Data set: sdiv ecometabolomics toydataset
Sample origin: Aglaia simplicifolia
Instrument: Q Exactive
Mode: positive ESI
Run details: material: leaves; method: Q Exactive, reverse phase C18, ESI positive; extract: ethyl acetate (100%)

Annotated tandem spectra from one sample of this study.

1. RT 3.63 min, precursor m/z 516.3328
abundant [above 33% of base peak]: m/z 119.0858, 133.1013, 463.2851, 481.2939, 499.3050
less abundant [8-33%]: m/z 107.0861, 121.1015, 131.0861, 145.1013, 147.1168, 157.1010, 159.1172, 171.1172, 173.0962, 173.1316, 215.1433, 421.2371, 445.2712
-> Likely formula C30H42O6 ([M+NH4]+, ion C30H46NO6+). (p = 0.99).
Peaks:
- m/z 107.0861 C8H11+
- m/z 119.0858 C9H11+
- m/z 121.1015 C9H13+
- m/z 131.0861 C10H11+
- m/z 145.1013 C11H13+
- m/z 147.1168 C11H15+
- m/z 157.1010 C12H13+
- m/z 159.1172 C12H15+
- m/z 171.1172 C13H15+
- m/z 173.0962 C12H13O+
- m/z 215.1433 C15H19O+
- m/z 421.2371 C27H33O4+ loss of C3H13NO2
- m/z 463.2851 C30H39O4+ loss of 2 H2O + NH3
- m/z 499.3050 C30H43O6+ loss of NH3

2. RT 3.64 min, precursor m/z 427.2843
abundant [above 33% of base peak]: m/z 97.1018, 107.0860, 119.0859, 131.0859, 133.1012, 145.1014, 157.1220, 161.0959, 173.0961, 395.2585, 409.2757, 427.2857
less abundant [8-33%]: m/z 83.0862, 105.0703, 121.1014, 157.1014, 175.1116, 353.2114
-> Ion formula C27H39O4+; adduct and structure open. (p = 0.97).
Peaks:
- m/z 83.0862 C6H11+
- m/z 97.1018 C7H13+
- m/z 105.0703 C8H9+
- m/z 107.0860 C8H11+
- m/z 119.0859 C9H11+
- m/z 121.1014 C9H13+
- m/z 131.0859 C10H11+
- m/z 145.1014 C11H13+
- m/z 157.1014 C12H13+
- m/z 157.1220 C9H17O2+
- m/z 161.0959 C11H13O+
- m/z 173.0961 C12H13O+
- m/z 175.1116 C12H15O+
- m/z 353.2114 C23H29O3+ loss of C4H10O
- m/z 395.2585 C26H35O3+ loss of CH4O
- m/z 409.2757 C27H37O3+ loss of H2O
- m/z 427.2857 C27H39O4+ (precursor)

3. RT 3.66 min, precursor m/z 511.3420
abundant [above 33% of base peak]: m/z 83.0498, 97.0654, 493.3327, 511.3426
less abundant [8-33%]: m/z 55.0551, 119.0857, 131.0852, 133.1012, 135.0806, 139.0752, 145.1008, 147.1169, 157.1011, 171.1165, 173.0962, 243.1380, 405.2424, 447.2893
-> Ion formula C32H47O5+; adduct and structure open. (p = 0.99).
Peaks:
- m/z 55.0551 C4H7+
- m/z 83.0498 C5H7O+
- m/z 97.0654 C6H9O+
- m/z 119.0857 C9H11+
- m/z 131.0852 C10H11+
- m/z 135.0806 C9H11O+
- m/z 139.0752 C8H11O2+
- m/z 145.1008 C11H13+
- m/z 147.1169 C11H15+
- m/z 157.1011 C12H13+
- m/z 171.1165 C13H15+
- m/z 173.0962 C12H13O+
- m/z 243.1380 C16H19O2+
- m/z 447.2893 C30H39O3+ loss of C2H8O2
- m/z 493.3327 C32H45O4+ loss of H2O
- m/z 511.3426 C32H47O5+ (precursor)

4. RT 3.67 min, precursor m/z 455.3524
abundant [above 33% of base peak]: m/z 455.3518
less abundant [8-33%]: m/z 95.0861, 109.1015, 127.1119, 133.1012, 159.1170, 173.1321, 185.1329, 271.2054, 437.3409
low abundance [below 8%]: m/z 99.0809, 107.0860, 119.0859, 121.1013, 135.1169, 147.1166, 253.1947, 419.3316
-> Ion formula C30H47O3+; adduct and structure open. (p = 1.00).
Peaks:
- m/z 95.0861 C7H11+
- m/z 99.0809 C6H11O+
- m/z 107.0860 C8H11+
- m/z 109.1015 C8H13+
- m/z 119.0859 C9H11+
- m/z 121.1013 C9H13+
- m/z 127.1119 C8H15O+
- m/z 135.1169 C10H15+
- m/z 147.1166 C11H15+
- m/z 159.1170 C12H15+
- m/z 173.1321 C13H17+
- m/z 185.1329 C14H17+
- m/z 271.2054 C19H27O+
- m/z 419.3316 C30H43O+ loss of 2 H2O
- m/z 437.3409 C30H45O2+ loss of H2O
- m/z 455.3518 C30H47O3+ (precursor)

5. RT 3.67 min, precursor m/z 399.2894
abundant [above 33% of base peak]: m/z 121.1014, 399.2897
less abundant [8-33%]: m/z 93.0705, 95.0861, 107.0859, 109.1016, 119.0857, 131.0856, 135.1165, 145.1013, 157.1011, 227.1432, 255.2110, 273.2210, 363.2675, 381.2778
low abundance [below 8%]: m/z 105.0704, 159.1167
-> Ion formula C26H39O3+; adduct and structure open. (p = 1.00).
Peaks:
- m/z 93.0705 C7H9+
- m/z 95.0861 C7H11+
- m/z 105.0704 C8H9+
- m/z 107.0859 C8H11+
- m/z 109.1016 C8H13+
- m/z 119.0857 C9H11+
- m/z 121.1014 C9H13+
- m/z 131.0856 C10H11+
- m/z 135.1165 C10H15+
- m/z 145.1013 C11H13+
- m/z 157.1011 C12H13+
- m/z 159.1167 C12H15+
- m/z 227.1432 C16H19O+
- m/z 255.2110 C19H27+
- m/z 273.2210 C19H29O+
- m/z 399.2897 C26H39O3+ (precursor)

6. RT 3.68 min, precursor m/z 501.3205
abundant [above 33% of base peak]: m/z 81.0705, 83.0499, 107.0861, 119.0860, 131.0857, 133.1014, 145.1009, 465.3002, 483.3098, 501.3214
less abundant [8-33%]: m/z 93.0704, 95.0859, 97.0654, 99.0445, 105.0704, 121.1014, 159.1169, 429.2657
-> Ion formula C30H45O6+; adduct and structure open. (p = 1.00).
Peaks:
- m/z 81.0705 C6H9+
- m/z 83.0499 C5H7O+
- m/z 93.0704 C7H9+
- m/z 95.0859 C7H11+
- m/z 97.0654 C6H9O+
- m/z 99.0445 C5H7O2+
- m/z 105.0704 C8H9+
- m/z 107.0861 C8H11+
- m/z 119.0860 C9H11+
- m/z 121.1014 C9H13+
- m/z 131.0857 C10H11+
- m/z 145.1009 C11H13+
- m/z 159.1169 C12H15+
- m/z 429.2657 C26H37O5+ loss of C4H8O
- m/z 465.3002 C30H41O4+ loss of 2 H2O
- m/z 483.3098 C30H43O5+ loss of H2O
- m/z 501.3214 C30H45O6+ (precursor)

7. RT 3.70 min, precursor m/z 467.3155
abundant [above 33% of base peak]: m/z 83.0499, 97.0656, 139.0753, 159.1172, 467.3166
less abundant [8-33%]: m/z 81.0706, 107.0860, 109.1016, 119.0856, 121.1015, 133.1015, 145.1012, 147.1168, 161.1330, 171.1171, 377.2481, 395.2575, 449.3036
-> Ion formula C30H43O4+; adduct and structure open. (p = 1.00).
Peaks:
- m/z 81.0706 C6H9+
- m/z 83.0499 C5H7O+
- m/z 97.0656 C6H9O+
- m/z 107.0860 C8H11+
- m/z 109.1016 C8H13+
- m/z 119.0856 C9H11+
- m/z 121.1015 C9H13+
- m/z 139.0753 C8H11O2+
- m/z 145.1012 C11H13+
- m/z 147.1168 C11H15+
- m/z 159.1172 C12H15+
- m/z 161.1330 C12H17+
- m/z 171.1171 C13H15+
- m/z 377.2481 C26H33O2+ loss of C4H10O2
- m/z 395.2575 C26H35O3+ loss of C4H8O
- m/z 467.3166 C30H43O4+ (precursor)

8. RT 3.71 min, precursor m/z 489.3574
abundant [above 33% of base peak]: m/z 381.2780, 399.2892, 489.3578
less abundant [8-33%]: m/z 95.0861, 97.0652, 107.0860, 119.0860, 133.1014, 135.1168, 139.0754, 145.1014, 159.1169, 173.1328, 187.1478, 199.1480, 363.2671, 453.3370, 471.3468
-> Ion formula C30H49O5+; adduct and structure open. (p = 1.00).
Peaks:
- m/z 95.0861 C7H11+
- m/z 97.0652 C6H9O+
- m/z 107.0860 C8H11+
- m/z 119.0860 C9H11+
- m/z 135.1168 C10H15+
- m/z 139.0754 C8H11O2+
- m/z 145.1014 C11H13+
- m/z 159.1169 C12H15+
- m/z 173.1328 C13H17+
- m/z 187.1478 C14H19+
- m/z 199.1480 C15H19+
- m/z 399.2892 C26H39O3+ loss of C4H10O2
- m/z 453.3370 C30H45O3+ loss of 2 H2O
- m/z 471.3468 C30H47O4+ loss of H2O
- m/z 489.3578 C30H49O5+ (precursor)
